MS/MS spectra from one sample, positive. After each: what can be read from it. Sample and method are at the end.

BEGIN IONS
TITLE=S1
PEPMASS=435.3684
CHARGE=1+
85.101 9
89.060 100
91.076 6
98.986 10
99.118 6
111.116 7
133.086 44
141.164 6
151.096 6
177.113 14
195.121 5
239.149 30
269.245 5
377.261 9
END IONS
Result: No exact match. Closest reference: Laureth-5, CCCCCCCCCCCCOCCOCCOCCOCCOCCO ([M+H]+ 407.3367), shifted by +28.0313 (+C2H4). Formula C24H50O6, [M+H]+. Treat the relationship as a lead only. RT = 6.1 min.
Assigned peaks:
- 85.101 = C6H13+
- 111.116 = C8H15+
- 141.164 = C10H21+
- 151.096 = C6H15O4+
- 239.149 = C10H23O6+

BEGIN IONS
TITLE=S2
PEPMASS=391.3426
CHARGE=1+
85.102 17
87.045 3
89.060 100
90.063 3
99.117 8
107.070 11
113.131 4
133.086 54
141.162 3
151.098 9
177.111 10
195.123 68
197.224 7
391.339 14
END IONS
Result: C22H47O5+; most likely C22H46O5 as [M+H]+. No structure assigned. (p = 0.98). RT = 6.1 min.
Structure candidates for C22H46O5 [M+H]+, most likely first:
- 2-[2-[2-(2-tetradecoxyethoxy)ethoxy]ethoxy]ethanol, CCCCCCCCCCCCCCOCCOCCOCCOCCO: 48%
- not listed: 52%
Assigned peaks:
- 85.102 = C6H13+
- 99.117 = C7H15+
- 107.070 = C4H11O3+
- 195.123 = C8H19O5+
- 391.339 = C22H47O5+ (precursor)

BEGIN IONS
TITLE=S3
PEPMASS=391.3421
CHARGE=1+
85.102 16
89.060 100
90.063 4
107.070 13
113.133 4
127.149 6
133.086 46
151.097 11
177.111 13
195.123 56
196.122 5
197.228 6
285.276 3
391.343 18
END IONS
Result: Composition C22H47O5+; not identified further. Likely class: Organooxygen compounds. (p = 1.00). RT = 6.1 min.
Assigned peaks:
- 85.102 = C6H13+
- 107.070 = C4H11O3+
- 127.149 = C9H19+
- 151.097 = C6H15O4+
- 195.123 = C8H19O5+
- 391.343 = C22H47O5+ (precursor)

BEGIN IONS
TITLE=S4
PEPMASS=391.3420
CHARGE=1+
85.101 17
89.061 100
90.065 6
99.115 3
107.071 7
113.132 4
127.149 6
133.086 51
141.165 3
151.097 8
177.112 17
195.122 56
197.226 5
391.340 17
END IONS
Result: C22H47O5+; most likely C22H46O5 as [M+H]+. No structure assigned. (p = 0.99). RT = 6.1 min.
Structure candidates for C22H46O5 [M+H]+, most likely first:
- 2-[2-[2-(2-tetradecoxyethoxy)ethoxy]ethoxy]ethanol, CCCCCCCCCCCCCCOCCOCCOCCOCCO: 48%
- not listed: 52%
Assigned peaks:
- 85.101 = C6H13+
- 107.071 = C4H11O3+
- 113.132 = C8H17+
- 127.149 = C9H19+
- 151.097 = C6H15O4+
- 195.122 = C8H19O5+
- 197.226 = C14H29+
- 391.340 = C22H47O5+ (precursor)

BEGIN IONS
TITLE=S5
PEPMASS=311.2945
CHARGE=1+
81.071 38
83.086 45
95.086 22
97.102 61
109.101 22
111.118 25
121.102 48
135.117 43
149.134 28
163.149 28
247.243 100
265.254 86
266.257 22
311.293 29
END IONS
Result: C20H39O2+; most likely C20H38O2 as [M+H]+. No structure assigned. (p = 0.97). RT = 6.6 min.
Assigned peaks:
- 83.086 = C6H11+
- 95.086 = C7H11+
- 97.102 = C7H13+
- 109.101 = C8H13+
- 121.102 = C9H13+
- 135.117 = C10H15+
- 163.149 = C12H19+
- 247.243 = C18H31+ (loss of C2H8O2)
- 265.254 = C18H33O+ (loss of C2H6O)
- 311.293 = C20H39O2+ (precursor)

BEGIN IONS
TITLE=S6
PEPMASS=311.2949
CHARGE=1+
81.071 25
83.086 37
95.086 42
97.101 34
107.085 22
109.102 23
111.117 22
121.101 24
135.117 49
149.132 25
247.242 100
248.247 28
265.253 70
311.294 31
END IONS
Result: C20H39O2+; most likely C20H38O2 as [M+H]+. No structure assigned. (p = 0.97). RT = 6.6 min.
Assigned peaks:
- 83.086 = C6H11+
- 95.086 = C7H11+
- 97.101 = C7H13+
- 107.085 = C8H11+
- 109.102 = C8H13+
- 111.117 = C8H15+
- 121.101 = C9H13+
- 135.117 = C10H15+
- 149.132 = C11H17+
- 247.242 = C18H31+ (loss of C2H8O2)
- 265.253 = C18H33O+ (loss of C2H6O)
- 311.294 = C20H39O2+ (precursor)

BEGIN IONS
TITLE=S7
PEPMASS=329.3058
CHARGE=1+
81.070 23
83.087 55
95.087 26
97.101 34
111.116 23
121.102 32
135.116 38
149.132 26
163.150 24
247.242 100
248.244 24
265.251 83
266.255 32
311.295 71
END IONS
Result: C20H41O3+; most likely C20H40O3 as [M+H]+. No structure assigned. Likely class: Fatty Acyls. (p = 0.97). RT = 6.6 min.
Structure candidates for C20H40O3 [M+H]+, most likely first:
- ethyl 12-hydroxyoctadecanoate, CCCCCCC(O)CCCCCCCCCCC(=O)OCC: 9%
- ethyl 10-hydroxyoctadecanoate, CCCCCCCCC(O)CCCCCCCCC(=O)OCC: 7%
- ethyl 9-hydroxyoctadecanoate, CCCCCCCCCC(O)CCCCCCCC(=O)OCC: 6%
- not listed: 78%
Assigned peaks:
- 81.070 = C6H9+
- 95.087 = C7H11+
- 97.101 = C7H13+
- 111.116 = C8H15+
- 121.102 = C9H13+
- 149.132 = C11H17+
- 247.242 = C18H31+ (loss of C2H10O3)
- 311.295 = C20H39O2+ (loss of H2O)

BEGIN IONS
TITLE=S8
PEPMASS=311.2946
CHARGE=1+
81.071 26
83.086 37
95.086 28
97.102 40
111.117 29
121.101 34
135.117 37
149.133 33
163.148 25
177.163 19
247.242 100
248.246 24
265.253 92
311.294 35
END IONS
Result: Lipid FA 18:1 ethyl ester (C20H38O2, [M+H]+), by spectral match. Double-bond position and branching are not determined. May be an in-source fragment of S7. RT = 6.6 min.
Assigned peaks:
- 81.071 = C6H9+
- 83.086 = C6H11+
- 95.086 = C7H11+
- 97.102 = C7H13+
- 111.117 = C8H15+
- 121.101 = C9H13+
- 135.117 = C10H15+
- 149.133 = C11H17+
- 163.148 = C12H19+
- 247.242 = C18H31+ (loss of C2H8O2)
- 265.253 = C18H33O+ (loss of C2H6O)
- 311.294 = C20H39O2+ (precursor)

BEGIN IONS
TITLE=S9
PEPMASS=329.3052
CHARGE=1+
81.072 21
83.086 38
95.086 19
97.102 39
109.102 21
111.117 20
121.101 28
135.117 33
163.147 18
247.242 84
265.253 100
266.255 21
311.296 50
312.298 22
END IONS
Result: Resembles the [M+H]+ spectrum of MG 18:1 (m/z 357.2999); the precursor differs by -CO. That gives C20H40O3 ([M+H]+). The link is tentative. RT = 6.6 min.
Assigned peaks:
- 83.086 = C6H11+
- 95.086 = C7H11+
- 97.102 = C7H13+
- 109.102 = C8H13+
- 111.117 = C8H15+
- 121.101 = C9H13+
- 135.117 = C10H15+
- 247.242 = C18H31+ (loss of C2H10O3)
- 265.253 = C18H33O+ (loss of C2H8O2)
- 311.296 = C20H39O2+ (loss of H2O)

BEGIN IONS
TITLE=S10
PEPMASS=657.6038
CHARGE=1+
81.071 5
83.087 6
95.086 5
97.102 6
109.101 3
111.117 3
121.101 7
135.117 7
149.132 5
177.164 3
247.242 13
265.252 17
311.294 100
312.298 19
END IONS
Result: Composition C40H81O6+; not identified further. (p = 0.99). RT = 6.6 min.
Assigned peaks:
- 81.071 = C6H9+
- 95.086 = C7H11+
- 97.102 = C7H13+
- 121.101 = C9H13+
- 135.117 = C10H15+
- 149.132 = C11H17+
- 247.242 = C18H31+
- 265.252 = C18H33O+
- 311.294 = C20H39O2+

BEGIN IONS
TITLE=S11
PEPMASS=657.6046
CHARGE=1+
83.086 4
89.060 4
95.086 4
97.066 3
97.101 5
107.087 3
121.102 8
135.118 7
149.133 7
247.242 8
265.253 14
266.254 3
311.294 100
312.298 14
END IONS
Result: Composition C40H81O6+; not identified further. (p = 0.99). RT = 6.6 min.
Assigned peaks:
- 83.086 = C6H11+
- 97.101 = C7H13+
- 121.102 = C9H13+
- 135.118 = C10H15+
- 149.133 = C11H17+
- 247.242 = C18H31+
- 265.253 = C18H33O+
- 311.294 = C20H39O2+

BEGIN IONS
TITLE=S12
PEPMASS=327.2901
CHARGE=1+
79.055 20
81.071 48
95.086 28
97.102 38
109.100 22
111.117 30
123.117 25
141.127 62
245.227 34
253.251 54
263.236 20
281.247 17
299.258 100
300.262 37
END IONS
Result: C20H39O3+; most likely C20H38O3 as [M+H]+. No structure assigned. (p = 0.96). RT = 6.7 min.
Structure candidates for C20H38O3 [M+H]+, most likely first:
- ethyl 10-oxooctadecanoate, CCCCCCCCC(=O)CCCCCCCCC(=O)OCC: 25%
- not listed: 75%
Assigned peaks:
- 79.055 = C6H7+
- 81.071 = C6H9+
- 95.086 = C7H11+
- 111.117 = C8H15+
- 123.117 = C9H15+
- 141.127 = C9H17O+
- 245.227 = C18H29+ (loss of C2H10O3)
- 281.247 = C18H33O2+ (loss of C2H6O)
- 299.258 = C18H35O3+ (loss of C2H4)

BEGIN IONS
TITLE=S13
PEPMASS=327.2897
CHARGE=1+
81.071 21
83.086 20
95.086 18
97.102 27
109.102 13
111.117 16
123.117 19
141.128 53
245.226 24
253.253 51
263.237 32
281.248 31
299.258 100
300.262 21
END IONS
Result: C20H39O3+; most likely C20H38O3 as [M+H]+. No structure assigned. Likely class: Fatty Acyls. (p = 0.99). RT = 6.7 min.
Structure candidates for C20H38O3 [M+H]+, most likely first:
- ethyl 10-oxooctadecanoate, CCCCCCCCC(=O)CCCCCCCCC(=O)OCC: 25%
- not listed: 75%
Assigned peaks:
- 81.071 = C6H9+
- 83.086 = C6H11+
- 95.086 = C7H11+
- 97.102 = C7H13+
- 109.102 = C8H13+
- 111.117 = C8H15+
- 123.117 = C9H15+
- 141.128 = C9H17O+
- 245.226 = C18H29+ (loss of C2H10O3)
- 253.253 = C17H33O+ (loss of C3H6O2)
- 263.237 = C18H31O+ (loss of C2H8O2)
- 281.248 = C18H33O2+ (loss of C2H6O)
- 299.258 = C18H35O3+ (loss of C2H4)

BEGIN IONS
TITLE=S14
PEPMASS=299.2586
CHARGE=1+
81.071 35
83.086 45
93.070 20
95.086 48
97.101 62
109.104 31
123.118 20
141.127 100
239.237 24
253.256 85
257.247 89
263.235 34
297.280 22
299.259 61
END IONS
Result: Composition C18H35O3+; not identified further. (p = 0.99). RT = 6.8 min.
Assigned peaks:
- 83.086 = C6H11+
- 93.070 = C7H9+
- 95.086 = C7H11+
- 97.101 = C7H13+
- 141.127 = C9H17O+
- 239.237 = C16H31O+ (loss of C2H4O2)
- 257.247 = C16H33O2+ (loss of C2H2O)
- 299.259 = C18H35O3+ (precursor)

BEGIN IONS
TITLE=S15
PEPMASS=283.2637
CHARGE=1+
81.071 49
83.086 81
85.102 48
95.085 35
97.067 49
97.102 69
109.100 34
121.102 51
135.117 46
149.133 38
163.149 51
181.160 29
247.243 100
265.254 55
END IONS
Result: Composition C18H35O2+; not identified further. (p = 1.00). RT = 6.8 min.
Assigned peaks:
- 81.071 = C6H9+
- 83.086 = C6H11+
- 95.085 = C7H11+
- 121.102 = C9H13+
- 135.117 = C10H15+
- 149.133 = C11H17+
- 247.243 = C18H31+ (loss of 2 H2O)
- 265.254 = C18H33O+ (loss of H2O)

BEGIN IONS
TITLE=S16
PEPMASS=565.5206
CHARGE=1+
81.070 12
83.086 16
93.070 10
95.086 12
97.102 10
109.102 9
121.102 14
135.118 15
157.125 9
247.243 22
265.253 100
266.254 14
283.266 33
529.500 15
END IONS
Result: Composition C36H69O4+; not identified further. Likely class: Fatty Acyls. (p = 1.00). RT = 6.9 min.
Assigned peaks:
- 81.070 = C6H9+
- 83.086 = C6H11+
- 93.070 = C7H9+
- 95.086 = C7H11+
- 97.102 = C7H13+
- 109.102 = C8H13+
- 121.102 = C9H13+
- 135.118 = C10H15+
- 247.243 = C18H31+
- 265.253 = C18H33O+
- 529.500 = C36H65O2+ (loss of 2 H2O)

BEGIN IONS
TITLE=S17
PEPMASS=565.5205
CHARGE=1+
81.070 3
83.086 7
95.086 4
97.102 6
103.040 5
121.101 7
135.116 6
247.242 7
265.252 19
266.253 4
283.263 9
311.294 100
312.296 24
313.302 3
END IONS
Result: Composition C36H69O4+; not identified further. (p = 1.00). RT = 7.0 min.
Assigned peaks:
- 83.086 = C6H11+
- 95.086 = C7H11+
- 97.102 = C7H13+
- 103.040 = C4H7O3+
- 121.101 = C9H13+
- 135.116 = C10H15+
- 247.242 = C18H31+
- 265.252 = C18H33O+
- 283.263 = C18H35O2+
- 311.294 = C20H39O2+

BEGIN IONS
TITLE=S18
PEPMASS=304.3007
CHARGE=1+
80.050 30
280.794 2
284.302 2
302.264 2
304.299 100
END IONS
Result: Composition C21H38N+; not identified further. (p = 0.92). RT = 7.2 min.
Assigned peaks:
- 80.050 = C5H6N+
- 304.299 = C21H38N+ (precursor)

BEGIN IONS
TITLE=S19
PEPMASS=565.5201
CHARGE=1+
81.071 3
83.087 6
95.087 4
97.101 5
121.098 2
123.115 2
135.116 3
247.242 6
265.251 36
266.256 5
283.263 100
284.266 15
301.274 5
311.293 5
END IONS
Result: Composition C36H69O4+; not identified further. (p = 1.00). RT = 7.3 min.
Assigned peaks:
- 97.101 = C7H13+
- 247.242 = C18H31+
- 283.263 = C18H35O2+
- 301.274 = C18H37O3+

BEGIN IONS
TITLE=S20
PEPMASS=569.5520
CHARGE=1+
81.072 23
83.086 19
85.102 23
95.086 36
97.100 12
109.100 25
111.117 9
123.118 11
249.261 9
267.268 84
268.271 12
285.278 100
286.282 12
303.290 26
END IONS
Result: Composition C36H73O4+; not identified further. (p = 1.00). RT = 7.4 min.
Assigned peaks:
- 83.086 = C6H11+
- 85.102 = C6H13+
- 95.086 = C7H11+
- 97.100 = C7H13+
- 109.100 = C8H13+
- 111.117 = C8H15+
- 267.268 = C18H35O+
- 285.278 = C18H37O2+
- 303.290 = C18H39O3+

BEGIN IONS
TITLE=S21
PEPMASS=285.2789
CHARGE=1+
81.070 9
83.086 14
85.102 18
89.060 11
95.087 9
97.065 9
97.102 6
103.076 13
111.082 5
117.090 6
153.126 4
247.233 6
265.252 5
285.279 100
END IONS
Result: Composition C18H37O2+; not identified further. (p = 1.00). RT = 7.4 min.
Assigned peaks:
- 81.070 = C6H9+
- 83.086 = C6H11+
- 85.102 = C6H13+
- 97.065 = C6H9O+
- 97.102 = C7H13+
- 103.076 = C5H11O2+
- 117.090 = C6H13O2+
- 285.279 = C18H37O2+ (precursor)

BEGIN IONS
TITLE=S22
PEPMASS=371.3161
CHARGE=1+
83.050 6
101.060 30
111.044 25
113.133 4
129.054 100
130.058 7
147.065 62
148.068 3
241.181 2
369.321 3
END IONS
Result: [M+H]+ of C22H42O4. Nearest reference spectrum Di(2-ethylhexyl) adipate, CCCCC(CC)COC(=O)CCCCC(=O)OCC(CC)CCCC; the fit is partial, so an isomer is as likely. RT = 7.4 min.
Assigned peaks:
- 101.060 = C5H9O2+
- 111.044 = C6H7O2+
- 129.054 = C6H9O3+
- 147.065 = C6H11O4+
- 241.181 = C14H25O3+

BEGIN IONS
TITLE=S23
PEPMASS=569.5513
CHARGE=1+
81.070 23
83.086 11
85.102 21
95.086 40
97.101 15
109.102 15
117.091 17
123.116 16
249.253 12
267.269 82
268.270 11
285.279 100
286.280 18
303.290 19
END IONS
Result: Composition C36H73O4+; not identified further. (p = 1.00). RT = 7.4 min.
Assigned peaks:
- 81.070 = C6H9+
- 83.086 = C6H11+
- 95.086 = C7H11+
- 97.101 = C7H13+
- 109.102 = C8H13+
- 117.091 = C6H13O2+
- 123.116 = C9H15+
- 267.269 = C18H35O+
- 285.279 = C18H37O2+
- 303.290 = C18H39O3+

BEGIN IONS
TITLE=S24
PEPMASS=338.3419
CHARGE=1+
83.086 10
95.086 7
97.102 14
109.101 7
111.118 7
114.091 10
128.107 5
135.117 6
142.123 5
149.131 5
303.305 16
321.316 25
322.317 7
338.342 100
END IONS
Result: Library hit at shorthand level: FA 22:1 amide | C22H43NO | [M+H]+. Double-bond position and branching are not determined. RT = 7.6 min.
Assigned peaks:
- 83.086 = C6H11+
- 95.086 = C7H11+
- 97.102 = C7H13+
- 109.101 = C8H13+
- 111.118 = C8H15+
- 114.091 = C6H12NO+
- 128.107 = C7H14NO+
- 135.117 = C10H15+
- 142.123 = C8H16NO+
- 303.305 = C22H39+ (loss of H2O + NH3)
- 321.316 = C22H41O+ (loss of NH3)
- 338.342 = C22H44NO+ (precursor)

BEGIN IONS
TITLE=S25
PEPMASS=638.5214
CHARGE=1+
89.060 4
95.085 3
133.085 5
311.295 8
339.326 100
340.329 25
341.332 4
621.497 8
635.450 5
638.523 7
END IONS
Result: C34H72NO9+; most likely C34H68O9 as [M+NH4]+. No structure assigned. (p = 0.95). RT = 7.7 min.
Structure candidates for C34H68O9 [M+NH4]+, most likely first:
- CCCCCCCCCCCCCCCCCCCC(=O)OCCOCCOCCOCCOCCOCCOCCO (in silico): 18%
- CCCCCCCCC=CCCCCCCCCOCCOCCOCCOCCOCCOCCOCCOCCO: 7%
- not listed: 75%
Assigned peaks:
- 311.295 = C20H39O2+
- 339.326 = C22H43O2+
- 638.523 = C34H72NO9+ (precursor)

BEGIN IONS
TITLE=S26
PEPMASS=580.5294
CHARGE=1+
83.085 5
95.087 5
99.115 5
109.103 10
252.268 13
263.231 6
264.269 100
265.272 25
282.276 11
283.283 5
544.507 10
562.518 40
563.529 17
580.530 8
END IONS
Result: C36H70NO4+; most likely C36H69NO4 as [M+H]+. No structure assigned. Likely class: Sphingolipids. (p = 0.94). RT = 8.0 min.
Assigned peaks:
- 83.085 = C6H11+
- 252.268 = C17H34N+
- 264.269 = C18H34N+
- 544.507 = C36H66NO2+ (loss of 2 H2O)
- 562.518 = C36H68NO3+ (loss of H2O)
- 580.530 = C36H70NO4+ (precursor)

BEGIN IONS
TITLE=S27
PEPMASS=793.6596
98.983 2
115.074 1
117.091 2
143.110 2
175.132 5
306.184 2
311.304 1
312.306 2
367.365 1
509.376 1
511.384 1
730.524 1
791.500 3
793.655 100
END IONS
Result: Unassigned. RT = 8.1 min

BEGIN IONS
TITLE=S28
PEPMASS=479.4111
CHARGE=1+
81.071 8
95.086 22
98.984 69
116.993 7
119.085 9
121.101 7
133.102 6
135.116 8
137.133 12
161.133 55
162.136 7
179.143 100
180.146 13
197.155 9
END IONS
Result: Composition C30H55O4+; not identified further. (p = 0.99). RT = 8.3 min.
Assigned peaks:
- 95.086 = C7H11+
- 119.085 = C9H11+
- 121.101 = C9H13+
- 133.102 = C10H13+
- 135.116 = C10H15+
- 137.133 = C10H17+
- 161.133 = C12H17+
- 179.143 = C12H19O+

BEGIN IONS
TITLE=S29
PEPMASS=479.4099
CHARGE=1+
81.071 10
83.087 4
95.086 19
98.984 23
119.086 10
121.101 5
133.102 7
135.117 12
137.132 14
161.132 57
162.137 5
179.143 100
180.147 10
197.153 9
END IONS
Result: C30H55O4+; most likely C30H54O4 as [M+H]+. No structure assigned. (p = 0.97). RT = 8.3 min.
Assigned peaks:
- 81.071 = C6H9+
- 95.086 = C7H11+
- 119.086 = C9H11+
- 121.101 = C9H13+
- 133.102 = C10H13+
- 135.117 = C10H15+
- 137.132 = C10H17+
- 161.132 = C12H17+
- 179.143 = C12H19O+

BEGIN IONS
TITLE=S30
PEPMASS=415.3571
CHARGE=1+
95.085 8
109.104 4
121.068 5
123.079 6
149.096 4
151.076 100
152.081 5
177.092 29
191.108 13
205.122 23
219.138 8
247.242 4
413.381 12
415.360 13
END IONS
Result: Composition C28H47O2+; not identified further. (p = 0.99). RT = 8.3 min.
Structure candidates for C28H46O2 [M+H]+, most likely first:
- CC(C)=CCCC(C)CCCC(C)CCCC1(C)CCc2cc(O)c(C)c(C)c2O1: 15%
- CC(C)=CCCC(C)CCCC(C)CCCC1(C)CCc2c(C)c(O)cc(C)c2O1: 7%
- not listed: 78%
Assigned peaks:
- 95.085 = C7H11+
- 149.096 = C10H13O+
- 151.076 = C9H11O2+
- 205.122 = C13H17O2+
- 219.138 = C14H19O2+
- 247.242 = C18H31+
- 415.360 = C28H47O2+ (precursor)

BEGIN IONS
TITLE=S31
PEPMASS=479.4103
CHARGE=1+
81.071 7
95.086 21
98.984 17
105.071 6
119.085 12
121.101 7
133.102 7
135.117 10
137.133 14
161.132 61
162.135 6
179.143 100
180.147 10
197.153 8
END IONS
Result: C30H55O4+; most likely C30H54O4 as [M+H]+. No structure assigned. (p = 0.97). RT = 8.3 min.
Assigned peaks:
- 81.071 = C6H9+
- 95.086 = C7H11+
- 105.071 = C8H9+
- 119.085 = C9H11+
- 121.101 = C9H13+
- 133.102 = C10H13+
- 135.117 = C10H15+
- 137.133 = C10H17+
- 161.132 = C12H17+
- 179.143 = C12H19O+

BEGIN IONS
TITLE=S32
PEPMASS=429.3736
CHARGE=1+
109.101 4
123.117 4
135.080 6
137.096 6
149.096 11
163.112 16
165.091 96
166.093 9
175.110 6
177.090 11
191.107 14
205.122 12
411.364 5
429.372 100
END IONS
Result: Composition C29H49O2+; not identified further. (p = 0.99). RT = 8.4 min.
Assigned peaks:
- 109.101 = C8H13+
- 123.117 = C9H15+
- 135.080 = C9H11O+
- 137.096 = C9H13O+
- 149.096 = C10H13O+
- 163.112 = C11H15O+
- 165.091 = C10H13O2+
- 177.090 = C11H13O2+
- 191.107 = C12H15O2+
- 205.122 = C13H17O2+
- 429.372 = C29H49O2+ (precursor)

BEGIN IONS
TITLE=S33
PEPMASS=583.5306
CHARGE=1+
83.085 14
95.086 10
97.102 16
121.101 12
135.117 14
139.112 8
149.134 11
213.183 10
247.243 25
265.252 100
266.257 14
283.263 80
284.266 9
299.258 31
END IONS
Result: C36H71O5+; most likely C36H70O5 as [M+H]+. No structure assigned. Likely class: Fatty Acyls. (p = 0.95). RT = 8.7 min.
Structure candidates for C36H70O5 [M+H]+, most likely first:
- 12-(12-hydroxyoctadecanoyloxy)octadecanoic acid, CCCCCCC(O)CCCCCCCCCCC(=O)OC(CCCCCC)CCCCCCCCCCC(=O)O: 13%
- 12-(7-hydroxyoctadecanoyloxy)octadecanoic acid, CCCCCCCCCCCC(O)CCCCCC(=O)OC(CCCCCC)CCCCCCCCCCC(=O)O: 6%
- not listed: 81%
Assigned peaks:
- 83.085 = C6H11+
- 95.086 = C7H11+
- 121.101 = C9H13+
- 135.117 = C10H15+
- 139.112 = C9H15O+
- 265.252 = C18H33O+
- 283.263 = C18H35O2+
- 299.258 = C18H35O3+

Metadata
Organism: Homo sapiens
MS platform: maXis
This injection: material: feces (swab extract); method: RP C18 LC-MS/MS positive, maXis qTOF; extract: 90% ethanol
Title: AMG 500 antibiotics 09222016
